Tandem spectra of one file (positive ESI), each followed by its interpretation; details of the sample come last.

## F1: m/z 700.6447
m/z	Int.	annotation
57.0697	13	C4H9+
60.0442	100	C2H6NO+
67.0537	15	C5H7+
79.0541	9	C6H7+
83.0849	11	C6H11+
121.1009	8	C9H13+
264.2676	47	C18H34N+
265.2525	14	C18H33O+
282.2790	73	C18H36NO+
300.2904	31	C18H38NO2+
Interpretation: The ion is C42H86NO6+. Likely class: Sphingolipids. (p = 0.99). tR 16.1 min.

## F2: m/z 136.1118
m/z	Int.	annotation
52.0251	36
65.0378	27	C5H5+ (loss of C4H9N)
77.0387	79	C6H5+ (loss of C3H9N)
78.0454	51	C6H6+•
79.0543	62	C6H7+ (loss of C3H7N)
81.0563	35
92.0484	35	C6H6N+ (loss of C3H8)
106.0635	80
119.0733	36
120.0798	100	C8H10N+ (loss of CH4)
Interpretation: The ion is C9H14N+. (p = 1.00). tR 14.6 min.

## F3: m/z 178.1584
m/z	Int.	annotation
77.0360	3
79.0534	6	C6H7+ (loss of C6H13N)
93.0696	22	C7H9+ (loss of C5H11N)
103.0541	13
106.0627	3
119.0722	4
120.0811	3
121.0878	22	C8H11N+•
122.1651	3
134.0965	100	C9H12N+ (loss of C3H8)
Interpretation: C12H20N+; most likely C12H19N as [M+H]+. No structure assigned. (p = 0.83). tR 18.7 min.

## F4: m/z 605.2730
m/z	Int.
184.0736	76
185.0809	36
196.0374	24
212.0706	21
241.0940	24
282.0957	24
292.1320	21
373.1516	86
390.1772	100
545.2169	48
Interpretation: Unassigned. tR 9.9 min.

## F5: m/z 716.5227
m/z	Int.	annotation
57.0693	53	C4H9+
67.0538	41	C5H7+
71.0851	51	C5H11+
81.0692	54	C6H9+
83.0854	26	C6H11+
85.1008	23	C6H13+
95.0847	69	C7H11+
123.1165	23	C9H15+
306.2802	23
575.5046	100	C37H67O4+
Interpretation: Level 3: PE 34:2 | C39H74NO8P | [M+H]+. tR 15.2 min.

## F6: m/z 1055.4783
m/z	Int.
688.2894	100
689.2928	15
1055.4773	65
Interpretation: Unknown. tR 11.8 min.

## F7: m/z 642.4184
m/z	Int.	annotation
86.0962	100	C5H12N+
154.1593	22	C10H20N+
199.1806	41	C11H23N2O+
227.1775	15
267.2409	15
286.1396	51
295.2352	14	C15H29N5O+•
353.2199	31
354.2003	15	C17H28N3O5+
371.2295	18
Interpretation: C30H56N7O8+; most likely C30H52N6O8 as [M+NH4]+. No structure assigned. (p = 0.90). tR 7.4 min.

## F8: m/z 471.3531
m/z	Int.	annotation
86.0961	100	C5H12N+
199.1800	54	C11H23N2O+
227.1757	61	C12H23N2O2+
245.1855	52	C12H25N2O3+
266.0133	4
324.1396	11
325.1568	11
340.1671	4
340.2617	10	C23H34NO+
372.3000	6	C23H38N3O+ (loss of CH9NO4)
Interpretation: C24H47N4O5+; most likely C24H46N4O5 as [M+H]+. No structure assigned. (p = 0.98). tR 7.4 min.

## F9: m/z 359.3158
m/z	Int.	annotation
57.0692	7	C4H9+
71.0848	17	C5H11+
81.0697	6	C6H9+
83.0857	6	C6H11+
95.0853	9	C7H11+
97.1006	10	C7H13+
109.1005	6	C8H13+
267.2684	27	C18H35O+ (loss of C3H8O3)
285.2785	11	C18H37O2+ (loss of C3H6O2)
341.3056	100	C21H41O3+ (loss of H2O)
Interpretation: [M+H]+ of C21H42O4. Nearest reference: MG 18:0; the fit is partial. Belongs to monoacylglycerol. tR 13.5 min.

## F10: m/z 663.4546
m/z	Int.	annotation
57.0700	3
439.2031	5	C26H32O4P+
495.2663	31	C30H40O4P+
551.3276	78	C34H48O4P+
607.3900	100	C38H56O4P+ (loss of C4H8)
608.3920	8
663.4537	93	precursor
Interpretation: C42H63O4P, [M+H]+: Tris(2,4-di-tert-butylphenyl)phosphate or an isomer (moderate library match). CC(C)(C)c1ccc(OP(=O)(Oc2ccc(C(C)(C)C)cc2C(C)(C)C)Oc2ccc(C(C)(C)C)cc2C(C)(C)C)c(C(C)(C)C)c1. Compound class: Organic acids and derivatives > Organic phosphoric acids and derivatives. tR 16.2 min.

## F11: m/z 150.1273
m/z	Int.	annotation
66.0453	71
68.9838	29
77.0374	97	C6H5+ (loss of C4H11N)
80.0613	34
89.0375	61
106.0639	100	C7H8N+ (loss of C3H8)
107.0794	25
111.9422	27
133.0805	54
134.0961	50	C9H12N+ (loss of CH4)
Interpretation: The ion is C10H16N+. (p = 0.95). tR 14.1 min.

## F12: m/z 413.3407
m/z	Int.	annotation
83.0841	12
95.0850	22	C7H11+
109.1008	17	C8H13+
149.1304	12
185.1328	13	C14H17+
191.1786	14	C14H23+
293.2263	14
377.3187	38	C28H41+ (loss of 2 H2O)
395.3312	100	C28H43O+ (loss of H2O)
413.3412	96	precursor
Interpretation: The ion is C28H45O2+. Likely class: Steroids and steroid derivatives. (p = 0.99). tR 10.8 min.

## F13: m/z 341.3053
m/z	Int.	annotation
43.0537	27	C3H7+
57.0328	24	C3H5O+
57.0695	96	C4H9+
71.0859	78	C5H11+
81.0700	29	C6H9+
83.0857	37	C6H11+
85.1010	78	C6H13+
201.1161	17
285.2830	23
341.3054	100	precursor
Interpretation: The ion is C21H41O3+. Likely class: Glycerolipids. (p = 1.00) May be an in-source fragment of F9. tR 13.5 min.

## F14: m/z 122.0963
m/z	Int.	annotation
41.0382	6	C3H5+ (loss of C5H7N)
42.0328	3	C2H4N+ (loss of C6H8)
53.0376	8	C4H5+ (loss of C4H7N)
77.0385	12	C6H5+ (loss of C2H7N)
79.0538	13	C6H7+ (loss of C2H5N)
81.0698	14	C6H9+ (loss of C2H3N)
81.1152	1
106.0638	12
107.0723	5	C7H9N+•
122.0964	100	precursor
Interpretation: The ion is C8H12N+. Likely class: Pyridines and derivatives. (p = 1.00). tR 9.7 min.

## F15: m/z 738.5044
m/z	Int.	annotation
69.0685	9
71.0859	9	C5H11+
81.0697	13	C6H9+
95.0850	7	C7H11+
120.9659	95
164.0077	100	C2H8NNaO4P+
276.2688	11	C19H34N+
439.2186	8	C21H37NaO6P+
575.5015	41
597.4843	37
Interpretation: C39H74NNaO8P+; most likely C39H74NO8P as [M+Na]+. No structure assigned. Likely class: Glycerophospholipids. (p = 0.93). tR 15.1 min.

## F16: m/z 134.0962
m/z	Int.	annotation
42.0336	19	C2H4N+ (loss of C7H8)
56.0485	6	C3H6N+ (loss of C6H6)
77.0387	10	C6H5+ (loss of C3H7N)
91.0541	23	C7H7+ (loss of C2H5N)
93.0691	7	C7H9+ (loss of C2H3N)
104.0486	6	C7H6N+ (loss of C2H6)
105.0698	19	C8H9+ (loss of CH3N)
118.0646	45	C8H8N+ (loss of CH4)
119.0730	100	C8H9N+•
134.0964	19	precursor
Interpretation: The ion is C9H12N+. (p = 1.00). tR 10.6 min.

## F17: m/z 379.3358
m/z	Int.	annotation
57.0695	34	C4H9+
69.0695	100	C5H9+
83.0855	23	C6H11+
107.0837	9
125.1327	12	C9H17+
133.1023	9
145.1006	11	C11H13+
149.1309	15
159.1160	25	C12H15+
253.1945	10	C19H25+
Interpretation: The ion is C28H43+. Likely class: Steroids and steroid derivatives. (p = 1.00). tR 15.1 min.
Chance of each structure: 0.26 Ergosterol, CC(C)C(C)C=CC(C)C1CCC2C3=CC=C4CC(O)CCC4(C)C3CCC21C as [M+H-H2O]+ | 0.08 CC(C)C(C)C=CC(C)C1CCC2C3C(O)C=C4CC(O)CCC4(C)C3CCC12C as [M+H-2H2O]+ | 0.04 CC1=C(C=CC2=CCCC3(C)C2CCC3C(C)C=CC(C)C(C)C)CC(O)CC1 as [M+H-H2O]+ | 0.03 ergosta-7,22-diene-3beta,6beta-diol, CC(C)C(C)C=CC(C)C1CCC2C3=CC(O)C4CC(O)CCC4(C)C3CCC21C as [M+H-2H2O]+ | 0.59 something else

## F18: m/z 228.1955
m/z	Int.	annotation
71.0488	25	C4H7O+
81.0692	35	C6H9+
83.0847	35	C6H11+
91.0545	29	C7H7+
95.0855	58	C7H11+
97.1009	60	C7H13+
109.1012	51	C8H13+
175.1484	100	C13H19+ (loss of 2 H2O + NH3)
193.1585	56	C13H21O+ (loss of H2O + NH3)
211.1681	32	C13H23O2+ (loss of NH3)
Interpretation: The ion is C13H26NO2+. (p = 1.00). tR 13.4 min.

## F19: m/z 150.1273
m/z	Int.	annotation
78.0408	25
80.0494	31	C5H6N+ (loss of C5H10)
92.0514	20
94.0642	20	C6H8N+ (loss of C4H8)
105.0576	17
107.0726	27	C7H9N+•
120.0802	56	C8H10N+ (loss of C2H6)
121.0888	39	C8H11N+•
132.0802	37
134.0962	100	C9H12N+ (loss of CH4)
Interpretation: The ion is C10H16N+. (p = 0.98). tR 18.3 min.

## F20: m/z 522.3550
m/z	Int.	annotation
86.0957	6	C5H12N+
104.1068	85	C5H14NO+
184.0728	98	C5H15NO4P+
204.1021	4	C12H14NO2+
258.1249	2
365.1877	2
504.3446	22	C26H51NO6P+ (loss of H2O)
522.3558	100	precursor
Interpretation: LPC 18:1, C26H52NO7P, [M+H]+; lysophosphatidylcholine by its class-specific fragments. tR 11.0 min.

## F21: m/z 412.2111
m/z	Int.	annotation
83.0491	53	C5H7O+
147.0439	100	C9H7O2+
151.1114	22	C10H15O+
215.1074	4
216.1027	9
229.0851	13	C14H13O3+
244.0952	3
262.1071	15	C14H16NO4+
297.1485	30	C19H21O3+
412.2138	16	precursor
Interpretation: Tentative composition C24H30NO5+. (p = 0.73). tR 9.4 min.

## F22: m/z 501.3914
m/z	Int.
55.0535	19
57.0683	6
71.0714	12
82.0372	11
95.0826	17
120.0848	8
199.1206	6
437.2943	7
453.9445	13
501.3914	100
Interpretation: No annotation. tR 11.9 min.

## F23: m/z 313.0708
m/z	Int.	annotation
185.0596	17	C12H9O2+
201.0914	15
213.0546	47	C13H9O3+
214.0623	29	C13H10O3+•
241.0499	100	C14H9O4+ (loss of C3H4O2)
242.0572	28	C14H10O4+•
252.0418	11	C15H8O4+•
269.0451	58	C15H9O5+ (loss of C2H4O)
270.0515	19	C15H10O5+•
285.0753	13	C16H13O5+ (loss of CO)
Interpretation: [M+H]+ of Aflatoxin b1 (C17H12O6); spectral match. COc1cc2c(c3oc(=O)c4c(c13)CCC4=O)C1C=COC1O2. Belongs to Phenylpropanoids and polyketides / Coumarins and derivatives. tR 7.6 min.

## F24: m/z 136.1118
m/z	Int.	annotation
42.0340	24	C2H4N+ (loss of C7H10)
67.0537	52	C5H7+ (loss of C4H7N)
77.0385	100	C6H5+ (loss of C3H9N)
79.0539	29	C6H7+ (loss of C3H7N)
94.0641	32	C6H8N+ (loss of C3H6)
106.0634	41
107.0722	29	C7H9N+•
120.0802	80	C8H10N+ (loss of CH4)
121.0886	95	C8H11N+•
136.1115	34	precursor
Interpretation: The ion is C9H14N+. (p = 1.00). tR 15.7 min.

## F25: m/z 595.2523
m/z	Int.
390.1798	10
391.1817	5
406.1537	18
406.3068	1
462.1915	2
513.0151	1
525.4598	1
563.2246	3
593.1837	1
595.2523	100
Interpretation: Unassigned. tR 8.7 min.

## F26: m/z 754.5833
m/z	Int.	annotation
85.1001	11	C6H13+
259.2415	25	C19H31+
276.2682	77	C19H34N+
280.2614	29	C18H34NO+
294.2750	13
394.3326	17	C24H44NO3+
538.4950	34
556.5074	54	C37H66NO2+
574.5198	100	C37H68NO3+
736.5714	82	C43H78NO8+ (loss of H2O)
Interpretation: [M+H]+ of HexCer 37:3;O3, C43H79NO9. (p = 0.93). tR 15.0 min.

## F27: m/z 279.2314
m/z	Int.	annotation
67.0542	100	C5H7+
81.0694	73	C6H9+
83.0847	27	C6H11+
95.0850	98	C7H11+
107.0851	24	C8H11+
109.1011	25	C8H13+
121.1013	17	C9H13+
123.1139	16
137.1320	31	C10H17+
149.1314	34	C11H17+
Interpretation: The ion is C18H31O2+. Likely class: Fatty Acyls. (p = 1.00). tR 12.4 min.

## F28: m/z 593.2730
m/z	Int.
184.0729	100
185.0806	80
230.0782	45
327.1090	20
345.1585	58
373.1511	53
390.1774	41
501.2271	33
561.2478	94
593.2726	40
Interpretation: Not annotated. tR 10.0 min.

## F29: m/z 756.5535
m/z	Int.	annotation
59.0600	7
184.0723	24	C5H15NO4P+
381.4499	3
573.4775	2
620.4236	2
695.5507	1
736.5588	6
751.5904	1
751.7325	1
756.5533	100	precursor
Interpretation: [M+H]+ of PC 34:3, C42H78NO8P (rule-based lipid annotation). tR 14.9 min.

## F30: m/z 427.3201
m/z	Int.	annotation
57.0696	35	C4H9+
69.0696	100	C5H9+
81.0699	19	C6H9+
83.0855	33	C6H11+
109.1013	29	C8H13+
147.0789	20
223.1479	24	C17H19+
285.1874	20
409.3098	27	C28H41O2+ (loss of H2O)
427.3184	49	precursor
Interpretation: Tentative composition C28H43O3+. (p = 0.89). tR 12.2 min.

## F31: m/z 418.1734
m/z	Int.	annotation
134.0959	11	C9H12N+
202.0816	7	C7H12N3O4+
212.0670	6
229.0937	11	C11H14N2NaO2+
230.0787	29	C11H13NNaO3+
241.0964	11	C14H13N2O2+
372.1681	48	C21H23N3NaO2+ (loss of CH2O2)
373.1533	40	C21H22N2NaO3+ (loss of CH3NO)
390.1791	26	C21H25N3NaO3+ (loss of CO)
418.1733	100	precursor
Interpretation: C22H25N3NaO4+; most likely C22H25N3O4 as [M+Na]+. No structure assigned. Likely class: Carboxylic acids and derivatives. (p = 0.95). tR 8.2 min.

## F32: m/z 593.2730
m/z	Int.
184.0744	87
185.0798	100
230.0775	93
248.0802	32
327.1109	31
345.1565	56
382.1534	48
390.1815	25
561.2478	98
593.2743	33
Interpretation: No confident match or formula. tR 9.5 min.

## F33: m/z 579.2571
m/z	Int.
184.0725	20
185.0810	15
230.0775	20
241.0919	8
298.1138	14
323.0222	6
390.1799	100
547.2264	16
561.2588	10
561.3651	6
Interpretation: Not annotated. tR 9.0 min.

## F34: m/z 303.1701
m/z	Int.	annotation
72.0805	72	C4H10N+
114.0914	9	C6H12NO+
119.0726	86	C8H9N+•
130.0641	16	C9H8N+
131.0155	12
134.0962	100	C9H12N+
146.0593	14	C9H8NO+
170.0273	9
189.0313	9
297.0845	9
Interpretation: The ion is C17H23N2O3+. (p = 0.94). tR 9.8 min.

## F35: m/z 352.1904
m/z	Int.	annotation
95.0849	7	C7H11+
134.0932	8
172.0388	9	C10H6NO2+
216.0659	84	C12H10NO3+
230.0805	16	C13H12NO3+
244.0969	8	C14H14NO3+
268.0984	8
278.1150	6
282.1115	7	C17H16NO3+ (loss of C5H10)
352.1908	100	precursor
Interpretation: The ion is C22H26NO3+. (p = 0.99). tR 12.0 min.

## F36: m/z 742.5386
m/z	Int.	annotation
67.0540	51	C5H7+
81.0691	89	C6H9+
83.0839	25
95.0847	49	C7H11+
97.1006	39	C7H13+
109.0999	45
121.1011	36	C9H13+
135.1152	51
147.1162	32	C11H15+
601.5211	100
Interpretation: Level 3: PE 36:3 | C41H76NO8P | [M+H]+. tR 15.2 min.

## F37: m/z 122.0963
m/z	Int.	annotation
41.0373	6
53.0386	17	C4H5+ (loss of C4H7N)
62.9821	14
77.0380	6	C6H5+ (loss of C2H7N)
79.0536	18	C6H7+ (loss of C2H5N)
81.0700	14	C6H9+ (loss of C2H3N)
81.9368	9
106.0658	12	C7H8N+ (loss of CH4)
107.0726	7	C7H9N+•
122.0970	100	precursor
Interpretation: The ion is C8H12N+. Likely class: Pyridines and derivatives. (p = 1.00). tR 9.1 min.

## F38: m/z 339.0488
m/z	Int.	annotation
92.0258	11	C6H4O+•
153.0691	14
209.0594	70	C14H9O2+
236.0463	100	C15H8O3+•
237.0541	59	C15H9O3+
264.0425	63
265.0522	12
292.0364	26
293.0431	70	C17H9O5+ (loss of CH2O2)
321.0378	43
Interpretation: C18H11O7+; most likely C18H10O7 as [M+H]+. No structure assigned. (p = 0.95). tR 8.3 min.

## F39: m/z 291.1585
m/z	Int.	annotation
43.0535	45	C3H7+
45.0326	36	C2H5O+
67.0173	32	C4H3O+
68.9969	22	C3HO2+
115.0536	31	C9H7+
161.0592	71	C10H9O2+
189.0545	100	C11H9O3+
190.0624	49	C11H10O3+•
191.0709	49
203.0684	23
Interpretation: C17H23O4+; most likely C17H22O4 as [M+H]+. No structure assigned. (p = 0.96). tR 8.0 min.

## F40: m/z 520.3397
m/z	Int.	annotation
60.0801	21	C3H10N+
86.0960	40	C5H12N+
104.1070	74	C5H14NO+
124.9998	17	C2H6O4P+
166.0631	5	C5H13NO3P+
184.0734	100	C5H15NO4P+
184.1424	2
Interpretation: lysophosphatidylcholine; LPC 18:2; C26H50NO7P; [M+H]+. tR 10.5 min.

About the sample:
Organism or sample type: Aspergillus section Flavi
Acquired on: Agilent Quadrupole Time-of-Flight LC/MS
Study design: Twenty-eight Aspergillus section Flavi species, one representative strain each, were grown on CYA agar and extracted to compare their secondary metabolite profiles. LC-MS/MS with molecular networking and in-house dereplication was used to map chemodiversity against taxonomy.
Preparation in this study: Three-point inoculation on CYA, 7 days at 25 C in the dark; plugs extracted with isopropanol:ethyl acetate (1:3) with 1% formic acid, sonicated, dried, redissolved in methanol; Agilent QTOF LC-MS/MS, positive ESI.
Medium: Czapek yeast agar (CYA)
Time: 7 days
Extract: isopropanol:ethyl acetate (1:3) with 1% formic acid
Material: agar culture plugs
Dataset: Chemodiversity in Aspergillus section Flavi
